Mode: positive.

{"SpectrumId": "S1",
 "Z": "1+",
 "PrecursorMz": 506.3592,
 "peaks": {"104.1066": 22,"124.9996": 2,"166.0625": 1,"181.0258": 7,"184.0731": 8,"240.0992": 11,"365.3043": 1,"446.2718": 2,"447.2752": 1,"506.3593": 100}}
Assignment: Lipid LPC O-18:2 (C26H52NO6P, [M+H]+); chains and positions are not fixed. RT 496 s.

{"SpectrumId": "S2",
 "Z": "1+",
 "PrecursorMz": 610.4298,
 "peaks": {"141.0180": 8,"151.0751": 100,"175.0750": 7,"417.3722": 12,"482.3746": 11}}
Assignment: C34H60NO8+; most likely C34H56O8 as [M+NH4]+. No structure assigned. Class: Prenol lipids. RT 565 s.
Candidates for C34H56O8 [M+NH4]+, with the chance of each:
Cc1c(OC2OC(C(=O)O)C(O)C(O)C2O)cc2c(c1C)OC(C)(CCCC(C)CCCC(C)CCCC(C)C)CC2 (in silico), p=0.18
Cc1cc(OC2OC(C(=O)O)C(O)C(O)C2O)c(C)c2c1OC(C)(CCCC(C)CCCC(C)CCCC(C)C)CC2 (in silico), p=0.03
not listed, p=0.79

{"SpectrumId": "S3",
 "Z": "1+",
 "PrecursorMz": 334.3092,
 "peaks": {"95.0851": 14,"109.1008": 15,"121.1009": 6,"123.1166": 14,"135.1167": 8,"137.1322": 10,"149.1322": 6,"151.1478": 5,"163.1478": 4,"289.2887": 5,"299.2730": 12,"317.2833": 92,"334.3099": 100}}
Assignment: Fragment formulas: 317.2833 C22H37O+, 109.1008 C8H13+. The ion is C22H40NO+. RT 631 s.

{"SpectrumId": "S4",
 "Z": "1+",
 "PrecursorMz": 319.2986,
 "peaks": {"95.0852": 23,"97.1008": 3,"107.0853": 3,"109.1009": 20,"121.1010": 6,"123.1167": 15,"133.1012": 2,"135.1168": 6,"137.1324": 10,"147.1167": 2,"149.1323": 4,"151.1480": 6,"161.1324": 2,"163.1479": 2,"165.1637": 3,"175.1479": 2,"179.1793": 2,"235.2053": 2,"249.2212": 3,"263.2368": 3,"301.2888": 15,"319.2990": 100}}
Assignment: Assigned ions: 109.1009 C8H13+, 95.0852 C7H11+. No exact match. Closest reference: FA 18:2 ([M+H-H2O]+ 263.2369), shifted by +56.0626 (+C4H8). That gives C22H39O+. Suggests C4H8 more (longer chain). The scaffold is a hypothesis. RT 716 s.

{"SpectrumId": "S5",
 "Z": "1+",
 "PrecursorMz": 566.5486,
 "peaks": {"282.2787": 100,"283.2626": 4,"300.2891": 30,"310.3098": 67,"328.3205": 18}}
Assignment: C36H72NO3+; most likely C36H71NO3 as [M+H]+. No structure assigned. Class: Fatty Acyls. RT 1404 s.
Candidates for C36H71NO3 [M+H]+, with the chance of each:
N-hexadecanoyl-N-(2-hydroxyethyl)octadecanamide, CCCCCCCCCCCCCCCCCC(=O)N(CCO)C(=O)CCCCCCCCCCCCCCC, p=0.06
CCCCCCCCCCCCCCCCCC(=O)NCCOC(=O)CCCCCCCCCCCCCCC (in silico), p=0.03
CCCCCCCCCCCCCCCCCC(=O)OCCNC(=O)CCCCCCCCCCCCCCC (in silico), p=0.03
not listed, p=0.88

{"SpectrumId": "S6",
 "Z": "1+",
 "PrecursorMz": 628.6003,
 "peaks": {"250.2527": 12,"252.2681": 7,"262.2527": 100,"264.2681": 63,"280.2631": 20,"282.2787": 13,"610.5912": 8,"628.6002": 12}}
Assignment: The ion is C42H78NO2+. Class: Sphingolipids. RT 1416 s.

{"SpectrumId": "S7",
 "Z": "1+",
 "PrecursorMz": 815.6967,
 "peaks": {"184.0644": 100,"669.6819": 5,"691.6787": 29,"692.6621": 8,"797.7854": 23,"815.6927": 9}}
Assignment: The ion is C47H96N2O6P+. RT 1434 s.

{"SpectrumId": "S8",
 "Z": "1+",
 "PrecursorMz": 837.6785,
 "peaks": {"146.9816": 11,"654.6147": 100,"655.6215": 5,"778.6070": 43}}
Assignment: The ion is C47H95N2NaO6P+. Class: Sphingolipids. RT 1452 s.

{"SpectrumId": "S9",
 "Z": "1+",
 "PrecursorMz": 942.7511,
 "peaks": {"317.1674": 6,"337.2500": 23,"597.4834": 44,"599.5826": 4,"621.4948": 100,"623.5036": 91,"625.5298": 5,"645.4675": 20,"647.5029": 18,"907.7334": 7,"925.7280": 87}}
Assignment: The ion is C61H100NO6+. Class: Glycerolipids. RT 1562 s.

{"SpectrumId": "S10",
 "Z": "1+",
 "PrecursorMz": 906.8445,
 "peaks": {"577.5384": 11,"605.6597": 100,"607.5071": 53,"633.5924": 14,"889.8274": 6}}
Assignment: C57H112NO6+; most likely C57H108O6 as [M+NH4]+. No structure assigned. Class: Glycerolipids. RT 1736 s.

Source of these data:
Acquired on: LTQ Velos ETD
Run type: pooled QC
Method: LC-MS/MS lipidomics, positive mode
Dataset: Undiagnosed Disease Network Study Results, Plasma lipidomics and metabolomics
